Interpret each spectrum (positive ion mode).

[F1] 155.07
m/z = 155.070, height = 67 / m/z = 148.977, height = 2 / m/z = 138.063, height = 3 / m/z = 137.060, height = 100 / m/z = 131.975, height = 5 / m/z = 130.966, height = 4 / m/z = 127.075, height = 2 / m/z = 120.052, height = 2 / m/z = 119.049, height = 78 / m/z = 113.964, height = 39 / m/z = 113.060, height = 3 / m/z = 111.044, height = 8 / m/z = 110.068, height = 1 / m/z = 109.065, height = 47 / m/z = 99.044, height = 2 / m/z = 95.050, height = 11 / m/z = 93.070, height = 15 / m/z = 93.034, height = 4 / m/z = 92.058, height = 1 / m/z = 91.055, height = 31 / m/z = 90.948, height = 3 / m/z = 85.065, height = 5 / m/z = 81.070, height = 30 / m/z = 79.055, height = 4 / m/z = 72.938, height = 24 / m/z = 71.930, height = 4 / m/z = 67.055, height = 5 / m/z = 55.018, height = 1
Level 3: C8H10O3 | [M+H]+ | Terrein or isomer | CC=CC1=CC(=O)C(O)C1O The isomer CCCC1CC(=O)C(=O)C1=O fits about as well. tR 51 s.
Peak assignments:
  79.055 = C6H7+ (loss of C2H4O3)
  81.070 = C6H9+ (loss of C2H2O3)
  91.055 = C7H7+ (loss of CH2O2 + H2O)
  93.070 = C7H9+ (loss of CH2O3)
  95.050 = C6H7O+ (loss of C2H4O2)
  109.065 = C7H9O+ (loss of CH2O2)
  111.044 = C6H7O2+ (loss of C2H4O)
  119.049 = C8H7O+ (loss of 2 H2O)
  127.075 = C7H11O2+ (loss of CO)
  137.060 = C8H9O2+ (loss of H2O)
  155.070 = C8H11O3+ precursor

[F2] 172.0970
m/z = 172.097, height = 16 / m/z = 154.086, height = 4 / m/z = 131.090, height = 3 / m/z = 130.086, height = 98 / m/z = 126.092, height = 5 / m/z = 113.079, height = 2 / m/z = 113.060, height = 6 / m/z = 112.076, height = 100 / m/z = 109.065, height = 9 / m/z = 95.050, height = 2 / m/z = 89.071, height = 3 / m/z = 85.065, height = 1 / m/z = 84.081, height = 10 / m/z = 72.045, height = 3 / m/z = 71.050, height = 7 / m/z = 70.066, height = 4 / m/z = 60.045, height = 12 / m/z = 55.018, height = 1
Level 2: 1-Acetylpiperidine-4-carboxylic acid | C8H13NO3 | [M+H]+ | C1CC(C(=O)O)CCN1C(C)=O. tR 55 s.
Peak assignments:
  84.081 = C5H10N+ tetrahydropyridinium (piperidine type)
  112.076 = C6H10NO+ (loss of C2H4O2)
  126.092 = C7H12NO+ (loss of CH2O2)
  130.086 = C6H12NO2+ (loss of C2H2O)
  154.086 = C8H12NO2+ (loss of H2O)
  172.097 = C8H14NO3+ precursor

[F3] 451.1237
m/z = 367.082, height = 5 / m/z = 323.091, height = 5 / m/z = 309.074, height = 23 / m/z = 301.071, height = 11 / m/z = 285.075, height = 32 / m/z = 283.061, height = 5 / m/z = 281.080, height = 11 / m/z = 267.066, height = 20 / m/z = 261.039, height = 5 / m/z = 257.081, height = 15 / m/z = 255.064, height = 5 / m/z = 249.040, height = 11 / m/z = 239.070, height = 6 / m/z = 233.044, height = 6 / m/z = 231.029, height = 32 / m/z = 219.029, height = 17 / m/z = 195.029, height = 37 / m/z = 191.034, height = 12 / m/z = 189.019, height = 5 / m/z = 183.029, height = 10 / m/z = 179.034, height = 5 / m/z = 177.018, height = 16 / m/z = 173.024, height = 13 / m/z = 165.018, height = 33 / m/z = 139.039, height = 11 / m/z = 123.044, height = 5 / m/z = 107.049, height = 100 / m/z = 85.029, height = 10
[M+H]+ of C21H22O11; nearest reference O=C1c2c(cc(O)c(C3OC(CO)C(O)C(O)C3O)c2O)OC(c2ccc(O)cc2)C1O, or a close isomer. tR 73 s.
Peak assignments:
  107.049 = C7H7O+
  123.044 = C7H7O2+
  139.039 = C7H7O3+
  165.018 = C8H5O4+
  177.018 = C9H5O4+
  183.029 = C8H7O5+
  191.034 = C10H7O4+
  195.029 = C9H7O5+
  219.029 = C11H7O5+
  231.029 = C12H7O5+
  239.070 = C15H11O3+
  249.040 = C12H9O6+
  255.064 = C15H11O4+
  257.081 = C15H13O4+
  261.039 = C13H9O6+
  267.066 = C16H11O4+
  281.080 = C17H13O4+
  283.061 = C16H11O5+
  285.075 = C16H13O5+
  301.071 = C16H13O6+
  309.074 = C18H13O5+
  367.082 = C20H15O7+ (loss of CH8O4)

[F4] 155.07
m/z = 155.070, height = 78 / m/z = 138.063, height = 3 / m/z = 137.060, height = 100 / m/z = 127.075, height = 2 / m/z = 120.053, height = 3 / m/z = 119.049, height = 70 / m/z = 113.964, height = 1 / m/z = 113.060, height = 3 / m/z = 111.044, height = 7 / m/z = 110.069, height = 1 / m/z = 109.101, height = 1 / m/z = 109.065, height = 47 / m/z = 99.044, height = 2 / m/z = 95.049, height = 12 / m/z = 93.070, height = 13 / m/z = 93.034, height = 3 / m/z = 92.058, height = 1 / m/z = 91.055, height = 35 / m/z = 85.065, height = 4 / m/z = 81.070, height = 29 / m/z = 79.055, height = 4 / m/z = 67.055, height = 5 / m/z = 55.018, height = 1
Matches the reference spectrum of Terrein. Formula C8H10O3, ion [M+H]+, structure CC=CC1=CC(=O)C(O)C1O. Ambiguous: CCCC1CC(=O)C(=O)C1=O fits too. tR 74 s.
Peak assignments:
  79.055 = C6H7+ (loss of C2H4O3)
  81.070 = C6H9+ (loss of C2H2O3)
  91.055 = C7H7+ (loss of CH2O2 + H2O)
  93.070 = C7H9+ (loss of CH2O3)
  95.049 = C6H7O+ (loss of C2H4O2)
  109.065 = C7H9O+ (loss of CH2O2)
  111.044 = C6H7O2+ (loss of C2H4O)
  119.049 = C8H7O+ (loss of 2 H2O)
  127.075 = C7H11O2+ (loss of CO)
  137.060 = C8H9O2+ (loss of H2O)
  155.070 = C8H11O3+ precursor

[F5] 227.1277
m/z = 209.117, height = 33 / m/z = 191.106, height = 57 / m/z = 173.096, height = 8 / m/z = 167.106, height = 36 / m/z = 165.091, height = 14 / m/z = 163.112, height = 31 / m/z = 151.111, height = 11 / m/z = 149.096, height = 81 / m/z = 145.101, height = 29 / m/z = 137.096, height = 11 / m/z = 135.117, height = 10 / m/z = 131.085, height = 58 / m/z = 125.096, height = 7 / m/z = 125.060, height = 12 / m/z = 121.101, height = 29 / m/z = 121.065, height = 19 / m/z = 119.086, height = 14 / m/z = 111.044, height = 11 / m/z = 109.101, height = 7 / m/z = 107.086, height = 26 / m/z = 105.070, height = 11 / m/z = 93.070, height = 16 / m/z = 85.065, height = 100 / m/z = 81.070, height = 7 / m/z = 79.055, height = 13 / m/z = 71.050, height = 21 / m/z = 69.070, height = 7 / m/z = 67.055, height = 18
Formula C12H18O4, ion [M+H]+. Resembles 12-hydroxyjasmonic acid (O=C(O)CC1CCC(=O)C1CC=CCCO) but not peak for peak; possibly an isomer. tR 106 s.
Peak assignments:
  79.055 = C6H7+
  81.070 = C6H9+
  85.065 = C5H9O+
  93.070 = C7H9+
  105.070 = C8H9+
  107.086 = C8H11+
  111.044 = C6H7O2+
  119.086 = C9H11+
  121.065 = C8H9O+
  125.060 = C7H9O2+
  131.085 = C10H11+ (loss of C2H8O4)
  137.096 = C9H13O+ (loss of C3H6O3)
  149.096 = C10H13O+ (loss of C2H6O3)
  163.112 = C11H15O+ (loss of CH2O2 + H2O)
  165.091 = C10H13O2+ (loss of C2H6O2)
  167.106 = C10H15O2+ (loss of C2H4O2)
  173.096 = C12H13O+ (loss of 3 H2O)
  191.106 = C12H15O2+ (loss of 2 H2O)
  209.117 = C12H17O3+ (loss of H2O)

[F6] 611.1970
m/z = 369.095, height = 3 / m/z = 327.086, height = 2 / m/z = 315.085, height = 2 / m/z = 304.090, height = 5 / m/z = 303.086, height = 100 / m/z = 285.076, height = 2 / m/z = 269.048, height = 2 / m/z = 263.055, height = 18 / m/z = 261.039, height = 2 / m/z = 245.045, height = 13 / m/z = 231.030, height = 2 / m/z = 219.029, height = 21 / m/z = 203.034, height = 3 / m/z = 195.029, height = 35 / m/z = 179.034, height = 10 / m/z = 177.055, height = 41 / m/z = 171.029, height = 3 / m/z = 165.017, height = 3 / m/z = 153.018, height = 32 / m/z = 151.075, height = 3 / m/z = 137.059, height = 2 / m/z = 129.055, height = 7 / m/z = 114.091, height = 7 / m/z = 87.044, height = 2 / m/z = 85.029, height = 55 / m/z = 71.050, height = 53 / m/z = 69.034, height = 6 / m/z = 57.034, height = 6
Hesperidin, C28H34O15, [M+H]+, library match (level 2). SMILES COc1ccc(C2CC(=O)c3c(O)cc(OC4OC(COC5OC(C)C(O)C(O)C5O)C(O)C(O)C4O)cc3O2)cc1O Isomers are not excluded. tR 138 s.
Peak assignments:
  57.034 = C3H5O+
  69.034 = C4H5O+
  71.050 = C4H7O+
  85.029 = C4H5O2+
  87.044 = C4H7O2+
  129.055 = C6H9O3+
  137.059 = C8H9O2+
  151.075 = C9H11O2+
  153.018 = C7H5O4+
  165.017 = C8H5O4+
  177.055 = C10H9O3+
  179.034 = C9H7O4+
  195.029 = C9H7O5+
  203.034 = C11H7O4+
  219.029 = C11H7O5+
  231.030 = C12H7O5+
  245.045 = C13H9O5+
  261.039 = C13H9O6+
  263.055 = C13H11O6+
  285.076 = C16H13O5+
  303.086 = C16H15O6+
  315.085 = C17H15O6+
  327.086 = C18H15O6+

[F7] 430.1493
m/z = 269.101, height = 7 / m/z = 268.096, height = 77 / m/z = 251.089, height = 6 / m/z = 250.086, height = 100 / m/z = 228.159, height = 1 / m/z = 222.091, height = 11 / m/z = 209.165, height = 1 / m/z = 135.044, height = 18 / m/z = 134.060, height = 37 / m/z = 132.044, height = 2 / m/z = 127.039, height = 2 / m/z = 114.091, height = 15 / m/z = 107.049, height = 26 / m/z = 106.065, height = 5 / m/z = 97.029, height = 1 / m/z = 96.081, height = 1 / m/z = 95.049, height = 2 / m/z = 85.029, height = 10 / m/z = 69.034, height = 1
Formula C22H23NO8, ion [M+H]+. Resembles Acuminaminoside (O=C(Cc1ccccc1OC1OC(CO)C(O)C(O)C1O)c1c(N)oc2ccccc12) but not peak for peak; possibly an isomer. tR 177 s.
Peak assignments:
  97.029 = C5H5O2+
  106.065 = C7H8N+
  107.049 = C7H7O+
  127.039 = C6H7O3+
  132.044 = C8H6NO+
  134.060 = C8H8NO+
  135.044 = C8H7O2+
  222.091 = C15H12NO+
  250.086 = C16H12NO2+
  268.096 = C16H14NO3+

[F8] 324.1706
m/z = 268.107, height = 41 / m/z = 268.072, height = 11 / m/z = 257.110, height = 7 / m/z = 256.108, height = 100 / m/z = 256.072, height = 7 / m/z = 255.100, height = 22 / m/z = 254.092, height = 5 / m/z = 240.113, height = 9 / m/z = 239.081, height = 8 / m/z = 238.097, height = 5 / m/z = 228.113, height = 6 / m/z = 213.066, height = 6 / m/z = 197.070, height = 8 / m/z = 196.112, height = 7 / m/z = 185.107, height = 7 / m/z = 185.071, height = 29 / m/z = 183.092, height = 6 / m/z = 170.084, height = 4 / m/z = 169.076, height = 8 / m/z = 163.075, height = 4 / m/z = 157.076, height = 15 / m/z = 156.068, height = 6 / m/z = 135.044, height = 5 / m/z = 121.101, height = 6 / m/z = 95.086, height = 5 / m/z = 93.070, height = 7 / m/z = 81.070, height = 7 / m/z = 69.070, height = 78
Putatively neoechinulin A (C19H21N3O2, [M+H]+): C=CC(C)(C)c1[nH]c2ccccc2c1C=C1NC(=O)C(C)NC1=O The spectrum does not separate it from C=CC(C)(C)c1[nH]c2ccccc2c1Cc1[nH]c(=O)c(C)nc1O. tR 203 s.
Peak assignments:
  69.070 = C5H9+
  157.076 = C10H9N2+
  169.076 = C11H9N2+
  183.092 = C12H11N2+
  185.071 = C11H9N2O+
  185.107 = C12H13N2+
  196.112 = C14H14N+
  197.070 = C12H9N2O+
  228.113 = C13H14N3O+ (loss of C6H8O)
  238.097 = C14H12N3O+ (loss of C5H10O)
  239.081 = C14H11N2O2+ (loss of C5H11N)
  240.113 = C14H14N3O+ (loss of C5H8O)
  256.108 = C14H14N3O2+ (loss of C5H8)
  268.107 = C15H14N3O2+ (loss of C4H8)

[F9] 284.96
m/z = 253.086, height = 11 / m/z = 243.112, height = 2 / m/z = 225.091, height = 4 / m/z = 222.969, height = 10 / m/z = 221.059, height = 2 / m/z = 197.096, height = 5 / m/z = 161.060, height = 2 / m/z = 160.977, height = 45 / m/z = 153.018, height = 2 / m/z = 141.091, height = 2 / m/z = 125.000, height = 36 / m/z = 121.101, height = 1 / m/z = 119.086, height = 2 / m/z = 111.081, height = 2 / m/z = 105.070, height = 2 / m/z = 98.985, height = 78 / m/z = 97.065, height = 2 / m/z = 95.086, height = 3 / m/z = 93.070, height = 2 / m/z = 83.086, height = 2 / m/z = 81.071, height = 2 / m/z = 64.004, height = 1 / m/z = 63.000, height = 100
Level 2: Tris(2-chloroethyl) phosphate | C6H12Cl3O4P | [M+H]+ | O=P(OCCCl)(OCCCl)OCCCl. tR 205 s.

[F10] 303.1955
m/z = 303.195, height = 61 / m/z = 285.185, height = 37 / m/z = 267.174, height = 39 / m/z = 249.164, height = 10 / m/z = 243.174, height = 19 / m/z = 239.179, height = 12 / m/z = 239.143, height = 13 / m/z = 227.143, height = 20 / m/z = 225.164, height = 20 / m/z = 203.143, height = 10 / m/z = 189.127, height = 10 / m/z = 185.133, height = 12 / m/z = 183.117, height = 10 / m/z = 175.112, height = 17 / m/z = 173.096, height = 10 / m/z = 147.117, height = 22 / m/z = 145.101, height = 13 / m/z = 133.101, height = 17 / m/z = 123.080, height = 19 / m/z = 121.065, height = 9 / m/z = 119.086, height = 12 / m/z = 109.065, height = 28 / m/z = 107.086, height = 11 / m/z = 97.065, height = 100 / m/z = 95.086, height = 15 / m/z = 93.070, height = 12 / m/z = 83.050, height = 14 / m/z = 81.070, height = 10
C19H26O3, seen as [M+H]+. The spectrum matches Testololactone, CC12CCC3C(CC=C4CC(=O)CCC43C)C1CCC(=O)O2 (MSI level 2). Stereochemistry is not determined. tR 208 s.
Peak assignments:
  81.070 = C6H9+
  83.050 = C5H7O+
  93.070 = C7H9+
  95.086 = C7H11+
  97.065 = C6H9O+
  107.086 = C8H11+
  109.065 = C7H9O+
  119.086 = C9H11+
  121.065 = C8H9O+
  123.080 = C8H11O+
  173.096 = C12H13O+
  175.112 = C12H15O+
  183.117 = C14H15+
  185.133 = C14H17+
  189.127 = C13H17O+
  203.143 = C14H19O+
  225.164 = C17H21+ (loss of C2H6O3)
  227.143 = C16H19O+ (loss of C3H8O2)
  239.143 = C17H19O+ (loss of C2H8O2)
  239.179 = C18H23+ (loss of CH2O2 + H2O)
  243.174 = C17H23O+ (loss of C2H4O2)
  249.164 = C19H21+ (loss of 3 H2O)
  267.174 = C19H23O+ (loss of 2 H2O)
  285.185 = C19H25O2+ (loss of H2O)
  303.195 = C19H27O3+ precursor

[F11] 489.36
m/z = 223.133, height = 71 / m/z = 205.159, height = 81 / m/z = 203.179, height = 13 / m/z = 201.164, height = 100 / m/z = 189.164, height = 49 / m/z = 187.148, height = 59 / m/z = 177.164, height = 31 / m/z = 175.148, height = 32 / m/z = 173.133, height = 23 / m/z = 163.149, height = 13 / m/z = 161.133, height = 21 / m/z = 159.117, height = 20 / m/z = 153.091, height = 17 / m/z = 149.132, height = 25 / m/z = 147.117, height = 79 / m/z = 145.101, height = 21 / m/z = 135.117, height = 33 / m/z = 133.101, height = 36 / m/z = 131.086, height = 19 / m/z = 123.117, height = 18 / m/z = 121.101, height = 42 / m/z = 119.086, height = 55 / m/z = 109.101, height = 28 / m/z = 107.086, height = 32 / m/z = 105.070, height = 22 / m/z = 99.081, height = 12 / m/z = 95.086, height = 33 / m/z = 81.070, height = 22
[M+H]+ of C30H48O5. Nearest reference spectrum euscaphic acid, CC1CCC2(C(=O)O)CCC3(C)C(=CCC4C5(C)CC(O)C(O)C(C)(C)C5CCC43C)C2C1(C)O; the fit is partial, so an isomer is as likely. Ambiguous: arjunic acid (CC1(C)CCC2(C(=O)O)CCC3(C)C(=CCC4C5(C)CC(O)C(O)C(C)(C)C5CCC43C)C2C1O) fits too. tR 282 s.
Peak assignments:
  105.070 = C8H9+
  107.086 = C8H11+
  109.101 = C8H13+
  119.086 = C9H11+
  131.086 = C10H11+
  149.132 = C11H17+
  161.133 = C12H17+
  173.133 = C13H17+
  175.148 = C13H19+
  177.164 = C13H21+
  187.148 = C14H19+
  189.164 = C14H21+
  201.164 = C15H21+
  205.159 = C14H21O+

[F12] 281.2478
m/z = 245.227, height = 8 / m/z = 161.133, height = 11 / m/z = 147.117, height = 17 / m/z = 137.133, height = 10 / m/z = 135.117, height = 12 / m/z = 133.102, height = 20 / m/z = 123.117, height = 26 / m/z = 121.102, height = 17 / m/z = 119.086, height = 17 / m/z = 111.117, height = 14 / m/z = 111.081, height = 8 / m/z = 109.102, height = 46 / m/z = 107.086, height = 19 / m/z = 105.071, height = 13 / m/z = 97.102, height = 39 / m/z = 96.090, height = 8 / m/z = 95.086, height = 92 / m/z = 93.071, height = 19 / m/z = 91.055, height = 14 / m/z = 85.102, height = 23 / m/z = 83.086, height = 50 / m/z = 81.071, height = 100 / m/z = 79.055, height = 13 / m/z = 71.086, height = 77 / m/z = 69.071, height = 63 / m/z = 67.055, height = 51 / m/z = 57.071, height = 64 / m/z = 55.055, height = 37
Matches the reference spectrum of 9,10-Dihydroxystearic acid. Formula C18H36O4, ion [M+H-2H2O]+, structure CCCCCCCCC(O)C(O)CCCCCCCC(=O)O. Chain, branch and double-bond positions are not determined. tR 322 s.
Peak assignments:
  55.055 = C4H7+
  57.071 = C4H9+
  67.055 = C5H7+
  69.071 = C5H9+
  71.086 = C5H11+
  81.071 = C6H9+
  83.086 = C6H11+
  85.102 = C6H13+
  91.055 = C7H7+
  93.071 = C7H9+
  95.086 = C7H11+
  97.102 = C7H13+
  105.071 = C8H9+
  109.102 = C8H13+
  119.086 = C9H11+
  245.227 = C18H29+ (loss of 2 H2O)

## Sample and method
Species: Euphorbiaceae
Acquired on: Q-Exactive Plus
Preparation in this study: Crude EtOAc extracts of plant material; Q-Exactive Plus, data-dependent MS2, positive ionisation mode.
Material: plant crude extract
Setting: New Caledonia
Extract: ethyl acetate
Method: Q-Exactive Plus, ddMS2, positive mode
Title: New Caledonian Euphorbiaceae part1
Tags: euphorbiaceae, new-caledonia
